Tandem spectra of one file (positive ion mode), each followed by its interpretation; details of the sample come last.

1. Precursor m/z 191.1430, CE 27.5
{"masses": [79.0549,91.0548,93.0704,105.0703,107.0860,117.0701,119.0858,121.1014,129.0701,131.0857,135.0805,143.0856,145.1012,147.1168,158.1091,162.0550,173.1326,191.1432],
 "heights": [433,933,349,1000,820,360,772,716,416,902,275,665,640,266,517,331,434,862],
 "ann": ["C6H7+","C7H7+","C7H9+ (C6H10O lost)","C8H9+ (C5H10O lost)","C8H11+ (C5H8O lost)","C9H9+ (C4H10O lost)","C9H11+ (C4H8O lost)","C9H13+ (C4H6O lost)","C10H9+ (C3H10O lost)","C10H11+ (C3H8O lost)","C9H11O+ (C4H8 lost)","C11H11+ (C2H8O lost)","C11H13+ (C2H6O lost)","C11H15+ (C2H4O lost)","C12H14+•","","C13H17+ (H2O lost)","precursor"]}
Identity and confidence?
Composition C13H19O+; not identified further.

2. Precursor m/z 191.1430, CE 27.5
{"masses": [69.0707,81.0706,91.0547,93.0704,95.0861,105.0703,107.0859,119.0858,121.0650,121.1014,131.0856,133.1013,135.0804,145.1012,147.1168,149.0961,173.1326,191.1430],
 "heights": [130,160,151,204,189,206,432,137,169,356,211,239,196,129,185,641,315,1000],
 "ann": ["C5H9+","C6H9+","C7H7+","C7H9+ (C6H10O lost)","C7H11+ (C6H8O lost)","C8H9+ (C5H10O lost)","C8H11+ (C5H8O lost)","C9H11+ (C4H8O lost)","C8H9O+ (C5H10 lost)","C9H13+ (C4H6O lost)","C10H11+ (C3H8O lost)","C10H13+ (C3H6O lost)","C9H11O+ (C4H8 lost)","C11H13+ (C2H6O lost)","C11H15+ (C2H4O lost)","C10H13O+ (C3H6 lost)","C13H17+ (H2O lost)","precursor"]}
Best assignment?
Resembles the [M+H-2H2O]+ spectrum of Dihydrojasmonic Acid (CCCCCC1C(=O)CCC1CC(=O)O, m/z 177.1274); the precursor differs by +CH2. Ion formula C13H19O+. Reads as one more CH2 (methylated form or homolog). The scaffold is a hypothesis.

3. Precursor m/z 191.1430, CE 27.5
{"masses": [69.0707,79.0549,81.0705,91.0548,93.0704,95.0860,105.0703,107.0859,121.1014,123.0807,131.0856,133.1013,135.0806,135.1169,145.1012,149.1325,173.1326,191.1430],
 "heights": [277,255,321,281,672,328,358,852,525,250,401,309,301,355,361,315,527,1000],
 "ann": ["C5H9+","C6H7+","C6H9+","C7H7+","C7H9+ (C6H10O lost)","C7H11+ (C6H8O lost)","C8H9+ (C5H10O lost)","C8H11+ (C5H8O lost)","C9H13+ (C4H6O lost)","C8H11O+ (C5H8 lost)","C10H11+ (C3H8O lost)","C10H13+ (C3H6O lost)","C9H11O+ (C4H8 lost)","C10H15+ (C3H4O lost)","C11H13+ (C2H6O lost)","C11H17+ (C2H2O lost)","C13H17+ (H2O lost)","precursor"]}
Best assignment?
Level 3: related to the [M+H-2H2O]+ ion of Dihydrojasmonic Acid, CCCCCC1C(=O)CCC1CC(=O)O, with +CH2 (+14.0157 Da). That gives C13H19O+. Reads as one more CH2 (methylated form or homolog). The scaffold is a hypothesis.

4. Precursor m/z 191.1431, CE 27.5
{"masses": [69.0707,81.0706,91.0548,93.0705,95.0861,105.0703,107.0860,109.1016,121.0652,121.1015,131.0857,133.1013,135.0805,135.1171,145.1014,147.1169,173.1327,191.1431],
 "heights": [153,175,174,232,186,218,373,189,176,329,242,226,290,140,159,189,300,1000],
 "ann": ["C5H9+","C6H9+","C7H7+","C7H9+ (C6H10O lost)","C7H11+ (C6H8O lost)","C8H9+ (C5H10O lost)","C8H11+ (C5H8O lost)","C8H13+ (C5H6O lost)","C8H9O+ (C5H10 lost)","C9H13+ (C4H6O lost)","C10H11+ (C3H8O lost)","C10H13+ (C3H6O lost)","C9H11O+ (C4H8 lost)","C10H15+ (C3H4O lost)","C11H13+ (C2H6O lost)","C11H15+ (C2H4O lost)","C13H17+ (H2O lost)","precursor"]}
What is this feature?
Composition C13H19O+; not identified further.

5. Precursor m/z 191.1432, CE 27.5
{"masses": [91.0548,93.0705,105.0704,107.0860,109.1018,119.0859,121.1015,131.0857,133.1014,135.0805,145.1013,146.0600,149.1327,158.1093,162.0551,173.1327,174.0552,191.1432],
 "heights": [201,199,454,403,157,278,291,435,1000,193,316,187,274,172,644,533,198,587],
 "ann": ["C7H7+","C7H9+ (C6H10O lost)","C8H9+ (C5H10O lost)","C8H11+ (C5H8O lost)","C8H13+ (C5H6O lost)","C9H11+ (C4H8O lost)","C9H13+ (C4H6O lost)","C10H11+ (C3H8O lost)","C10H13+ (C3H6O lost)","C9H11O+ (C4H8 lost)","C11H13+ (C2H6O lost)","","C11H17+ (C2H2O lost)","C12H14+•","","C13H17+ (H2O lost)","","precursor"]}
What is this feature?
Composition C13H19O+; not identified further.

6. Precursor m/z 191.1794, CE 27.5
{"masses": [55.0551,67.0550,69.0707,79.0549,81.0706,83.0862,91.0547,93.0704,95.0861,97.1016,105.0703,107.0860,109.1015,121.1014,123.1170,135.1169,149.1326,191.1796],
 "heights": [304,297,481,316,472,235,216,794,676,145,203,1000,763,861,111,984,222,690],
 "ann": ["C4H7+","C5H7+","C5H9+","C6H7+","C6H9+","C6H11+","C7H7+","C7H9+ (C7H14 lost)","C7H11+ (C7H12 lost)","C7H13+ (C7H10 lost)","C8H9+ (C6H14 lost)","C8H11+ (C6H12 lost)","C8H13+ (C6H10 lost)","C9H13+ (C5H10 lost)","C9H15+ (C5H8 lost)","C10H15+ (C4H8 lost)","C11H17+ (C3H6 lost)","precursor"]}
Best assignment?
Composition C14H23+; not identified further.

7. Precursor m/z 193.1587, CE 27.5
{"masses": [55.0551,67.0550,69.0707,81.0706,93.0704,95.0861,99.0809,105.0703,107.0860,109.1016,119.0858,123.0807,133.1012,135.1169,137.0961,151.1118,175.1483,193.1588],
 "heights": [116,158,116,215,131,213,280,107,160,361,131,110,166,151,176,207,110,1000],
 "ann": ["C4H7+","C5H7+","C5H9+","C6H9+","C7H9+","C7H11+ (C6H10O lost)","C6H11O+ (C7H10 lost)","C8H9+ (C5H12O lost)","C8H11+ (C5H10O lost)","C8H13+ (C5H8O lost)","C9H11+ (C4H10O lost)","C8H11O+ (C5H10 lost)","C10H13+ (C3H8O lost)","C10H15+ (C3H6O lost)","C9H13O+ (C4H8 lost)","C10H15O+ (C3H6 lost)","C13H19+ (H2O lost)","precursor"]}
What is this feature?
Composition C13H21O+; not identified further.

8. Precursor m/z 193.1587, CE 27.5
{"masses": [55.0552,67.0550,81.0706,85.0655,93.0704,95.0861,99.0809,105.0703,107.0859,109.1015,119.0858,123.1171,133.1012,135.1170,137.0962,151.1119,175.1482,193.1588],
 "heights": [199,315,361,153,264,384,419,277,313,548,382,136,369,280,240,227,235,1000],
 "ann": ["C4H7+","C5H7+","C6H9+","C5H9O+","C7H9+","C7H11+ (C6H10O lost)","C6H11O+ (C7H10 lost)","C8H9+ (C5H12O lost)","C8H11+ (C5H10O lost)","C8H13+ (C5H8O lost)","C9H11+ (C4H10O lost)","C9H15+ (C4H6O lost)","C10H13+ (C3H8O lost)","C10H15+ (C3H6O lost)","C9H13O+ (C4H8 lost)","C10H15O+ (C3H6 lost)","C13H19+ (H2O lost)","precursor"]}
Best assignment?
Composition C13H21O+; not identified further.
Possible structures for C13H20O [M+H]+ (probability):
0.12 Ionone, CC(=O)C=CC1C(C)=CCCC1(C)C
0.88 something else

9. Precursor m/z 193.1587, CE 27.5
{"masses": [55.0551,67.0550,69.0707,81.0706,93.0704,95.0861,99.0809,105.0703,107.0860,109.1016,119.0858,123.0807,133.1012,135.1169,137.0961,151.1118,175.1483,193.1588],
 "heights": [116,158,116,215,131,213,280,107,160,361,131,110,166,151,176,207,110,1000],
 "ann": ["C4H7+","C5H7+","C5H9+","C6H9+","C7H9+","C7H11+ (C6H10O lost)","C6H11O+ (C7H10 lost)","C8H9+ (C5H12O lost)","C8H11+ (C5H10O lost)","C8H13+ (C5H8O lost)","C9H11+ (C4H10O lost)","C8H11O+ (C5H10 lost)","C10H13+ (C3H8O lost)","C10H15+ (C3H6O lost)","C9H13O+ (C4H8 lost)","C10H15O+ (C3H6 lost)","C13H19+ (H2O lost)","precursor"]}
Annotation?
Composition C13H21O+; not identified further.

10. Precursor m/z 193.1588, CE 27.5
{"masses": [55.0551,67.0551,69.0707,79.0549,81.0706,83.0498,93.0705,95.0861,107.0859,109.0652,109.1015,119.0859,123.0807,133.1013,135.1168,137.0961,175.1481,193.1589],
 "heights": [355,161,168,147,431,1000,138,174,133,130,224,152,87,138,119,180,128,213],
 "ann": ["C4H7+","C5H7+","C5H9+","C6H7+","C6H9+","C5H7O+","C7H9+","C7H11+ (C6H10O lost)","C8H11+ (C5H10O lost)","C7H9O+ (C6H12 lost)","C8H13+ (C5H8O lost)","C9H11+ (C4H10O lost)","C8H11O+ (C5H10 lost)","C10H13+ (C3H8O lost)","C10H15+ (C3H6O lost)","C9H13O+ (C4H8 lost)","C13H19+ (H2O lost)","precursor"]}
What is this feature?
Composition C13H21O+; not identified further.
Possible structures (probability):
0.08 pseudoionone, CC(=O)C=CC=C(C)CCC=C(C)C as [M+H]+
0.06 Ionone, CC(=O)C=CC1C(C)=CCCC1(C)C as [M+H]+
0.05 5-hydroxy-6,10-dimethylundeca-3,9-dien-2-one, CC(=O)C=CC(O)C(C)CCC=C(C)C as [M+H-H2O]+
0.81 something else

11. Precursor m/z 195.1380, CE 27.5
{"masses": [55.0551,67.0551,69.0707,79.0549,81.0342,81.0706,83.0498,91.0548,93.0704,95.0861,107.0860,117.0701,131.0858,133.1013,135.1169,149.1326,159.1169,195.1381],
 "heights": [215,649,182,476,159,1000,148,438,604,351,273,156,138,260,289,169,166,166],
 "ann": ["C4H7+","C5H7+","C5H9+","C6H7+","C5H5O+","C6H9+","C5H7O+","C7H7+","C7H9+","C7H11+","C8H11+ (C4H8O2 lost)","C9H9+ (C3H10O2 lost)","C10H11+ (C2H8O2 lost)","C10H13+ (C2H6O2 lost)","C10H15+ (C2H4O2 lost)","C11H17+ (CH2O2 lost)","C12H15+ (2 H2O lost)","precursor"]}
Annotation?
Composition C12H19O2+; not identified further.

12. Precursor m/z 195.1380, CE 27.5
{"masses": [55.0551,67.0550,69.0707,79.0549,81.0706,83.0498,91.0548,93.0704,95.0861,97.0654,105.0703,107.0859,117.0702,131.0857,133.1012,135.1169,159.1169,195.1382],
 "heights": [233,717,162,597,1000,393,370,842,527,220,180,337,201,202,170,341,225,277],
 "ann": ["C4H7+","C5H7+","C5H9+","C6H7+","C6H9+","C5H7O+","C7H7+","C7H9+","C7H11+","C6H9O+ (C6H10O lost)","C8H9+ (C4H10O2 lost)","C8H11+ (C4H8O2 lost)","C9H9+ (C3H10O2 lost)","C10H11+ (C2H8O2 lost)","C10H13+ (C2H6O2 lost)","C10H15+ (C2H4O2 lost)","C12H15+ (2 H2O lost)","precursor"]}
Best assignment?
Composition C12H19O2+; not identified further.

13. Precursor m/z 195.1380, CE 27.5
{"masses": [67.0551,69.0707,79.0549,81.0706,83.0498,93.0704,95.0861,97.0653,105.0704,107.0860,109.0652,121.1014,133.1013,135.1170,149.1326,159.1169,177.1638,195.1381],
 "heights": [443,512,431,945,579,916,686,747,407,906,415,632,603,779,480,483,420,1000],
 "ann": ["C5H7+","C5H9+","C6H7+","C6H9+","C5H7O+","C7H9+","C7H11+","C6H9O+ (C6H10O lost)","C8H9+ (C4H10O2 lost)","C8H11+ (C4H8O2 lost)","C7H9O+ (C5H10O lost)","C9H13+ (C3H6O2 lost)","C10H13+ (C2H6O2 lost)","C10H15+ (C2H4O2 lost)","C11H17+ (CH2O2 lost)","C12H15+ (2 H2O lost)","","precursor"]}
Annotation?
Composition C12H19O2+; not identified further.

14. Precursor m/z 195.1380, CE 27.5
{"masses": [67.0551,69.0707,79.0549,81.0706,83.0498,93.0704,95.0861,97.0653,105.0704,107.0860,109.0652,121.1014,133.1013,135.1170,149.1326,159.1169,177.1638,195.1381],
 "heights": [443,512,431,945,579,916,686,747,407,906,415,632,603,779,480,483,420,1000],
 "ann": ["C5H7+","C5H9+","C6H7+","C6H9+","C5H7O+","C7H9+","C7H11+","C6H9O+ (C6H10O lost)","C8H9+ (C4H10O2 lost)","C8H11+ (C4H8O2 lost)","C7H9O+ (C5H10O lost)","C9H13+ (C3H6O2 lost)","C10H13+ (C2H6O2 lost)","C10H15+ (C2H4O2 lost)","C11H17+ (CH2O2 lost)","C12H15+ (2 H2O lost)","","precursor"]}
Best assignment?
Composition C12H19O2+; not identified further.

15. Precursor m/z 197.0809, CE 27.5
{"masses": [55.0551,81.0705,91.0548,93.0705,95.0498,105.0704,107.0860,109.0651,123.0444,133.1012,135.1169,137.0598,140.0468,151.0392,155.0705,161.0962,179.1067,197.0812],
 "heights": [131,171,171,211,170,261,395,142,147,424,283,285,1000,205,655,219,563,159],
 "ann": ["C4H7+","C6H9+","C7H7+","C7H9+","C6H7O+","C8H9+ (C2H4O4 lost)","C8H11+ (C2H2O4 lost)","C7H9O+ (C3H4O3 lost)","C7H7O2+ (C3H6O2 lost)","","","C8H9O2+ (C2H4O2 lost)","C7H8O3+•","C8H7O3+ (C2H6O lost)","C8H11O3+ (C2H2O lost)","","","precursor"]}
Best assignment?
Likely formula C10H12O4 ([M+H]+, ion C10H13O4+).
Possible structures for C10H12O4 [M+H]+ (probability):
0.14 3',5'-Dimethoxy-4'-hydroxyacetophenone, COc1cc(C(C)=O)cc(OC)c1O
0.04 1-(3-hydroxy-4,5-dimethoxyphenyl)ethanone, COc1cc(C(C)=O)cc(O)c1OC
0.82 something else

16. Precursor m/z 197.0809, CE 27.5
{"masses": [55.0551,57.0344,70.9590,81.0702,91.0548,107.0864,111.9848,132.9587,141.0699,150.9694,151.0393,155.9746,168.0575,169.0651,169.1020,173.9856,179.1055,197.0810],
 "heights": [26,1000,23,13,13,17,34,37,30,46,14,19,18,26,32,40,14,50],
 "ann": ["","C3H5O+","","","","","","","","","","","","","","","","precursor"]}
Annotation?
Composition C10H13O4+; not identified further.

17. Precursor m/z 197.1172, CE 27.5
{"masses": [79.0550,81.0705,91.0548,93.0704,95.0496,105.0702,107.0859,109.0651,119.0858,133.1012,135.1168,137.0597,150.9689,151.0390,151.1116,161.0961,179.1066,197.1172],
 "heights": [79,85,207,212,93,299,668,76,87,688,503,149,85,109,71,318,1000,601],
 "ann": ["C6H7+","C6H9+","C7H7+","C7H9+","C6H7O+","C8H9+ (C3H8O3 lost)","C8H11+ (C3H6O3 lost)","C7H9O+ (C4H8O2 lost)","C9H11+ (C2H6O3 lost)","C10H13+ (CH2O2 + H2O lost)","C10H15+ (CH2O3 lost)","C8H9O2+ (C3H8O lost)","","","C10H15O+ (CH2O2 lost)","C11H13O+ (2 H2O lost)","C11H15O2+ (H2O lost)","precursor"]}
Which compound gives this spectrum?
Neutral formula C11H16O3 ([M+H]+); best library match Loliolide, SMILES OC1CC(C)(C)C2=CC(=O)OC2(C)C1. Class: Organoheterocyclic compounds > Benzofurans.

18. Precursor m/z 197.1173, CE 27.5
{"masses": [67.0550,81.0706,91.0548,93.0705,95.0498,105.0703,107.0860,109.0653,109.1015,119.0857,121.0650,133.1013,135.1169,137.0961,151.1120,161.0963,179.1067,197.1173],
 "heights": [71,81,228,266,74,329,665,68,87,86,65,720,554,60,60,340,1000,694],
 "ann": ["","C6H9+","C7H7+","C7H9+","C6H7O+","C8H9+ (C3H8O3 lost)","C8H11+ (C3H6O3 lost)","C7H9O+ (C4H8O2 lost)","C8H13+ (C3H4O3 lost)","C9H11+ (C2H6O3 lost)","C8H9O+ (C3H8O2 lost)","C10H13+ (CH2O2 + H2O lost)","C10H15+ (CH2O3 lost)","C9H13O+ (C2H4O2 lost)","C10H15O+ (CH2O2 lost)","C11H13O+ (2 H2O lost)","C11H15O2+ (H2O lost)","precursor"]}
Identity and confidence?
Neutral formula C11H16O3 ([M+H]+); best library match Loliolide, SMILES CC1(C)CC(O)CC2(C)OC(=O)C=C12. Stereochemistry is not determined. Compound class: Organoheterocyclic compounds > Benzofurans.

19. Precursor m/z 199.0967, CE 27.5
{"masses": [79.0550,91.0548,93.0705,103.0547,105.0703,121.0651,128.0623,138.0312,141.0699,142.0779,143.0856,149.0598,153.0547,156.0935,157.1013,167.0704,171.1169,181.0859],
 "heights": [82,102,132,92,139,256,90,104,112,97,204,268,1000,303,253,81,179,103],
 "ann": ["C6H7+","C7H7+","C7H9+","C8H7+ (C2H8O4 lost)","C8H9+ (C2H6O4 lost)","C8H9O+ (C2H6O3 lost)","","C7H6O3+•","","","","C9H9O2+ (CH6O2 lost)","C8H9O3+ (C2H6O lost)","","","C9H11O3+ (CH4O lost)","","C10H13O3+ (H2O lost)"]}
Which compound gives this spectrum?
Composition C10H15O4+; not identified further.
Possible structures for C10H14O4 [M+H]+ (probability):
0.04 Xylapyrone E, COc1cc(CCCCO)oc(=O)c1
0.04 2-(2'-hydroxypropyl)-4-methoxyl-1,3-benzenediol, COc1ccc(O)c(CC(C)O)c1O
0.03 5-(3-hydroxypropyl)-3-methoxybenzene-1,2-diol, COc1cc(CCCO)cc(O)c1O
0.89 something else

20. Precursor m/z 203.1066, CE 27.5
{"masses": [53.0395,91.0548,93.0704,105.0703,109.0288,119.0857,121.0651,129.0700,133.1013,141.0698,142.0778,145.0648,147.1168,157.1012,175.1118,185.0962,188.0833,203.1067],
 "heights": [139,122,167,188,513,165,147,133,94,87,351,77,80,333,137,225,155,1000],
 "ann": ["C4H5+","C7H7+","C7H9+","C8H9+ (C5H6O2 lost)","C6H5O2+ (C7H10 lost)","C9H11+ (C4H4O2 lost)","C8H9O+ (C5H6O lost)","C10H9+ (C3H6O2 lost)","C10H13+ (C3H2O2 lost)","C11H9+ (C2H6O2 lost)","C11H10+•","C10H9O+ (C3H6O lost)","C11H15+ (C2O2 lost)","C12H13+ (CH2O2 lost)","C12H15O+ (CO lost)","C13H13O+ (H2O lost)","C12H12O2+•","precursor"]}
What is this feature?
Composition C13H15O2+; not identified further.

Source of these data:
Organism listed for the study: Schisandra chinensis
Mass spectrometer: Q Exactive
Data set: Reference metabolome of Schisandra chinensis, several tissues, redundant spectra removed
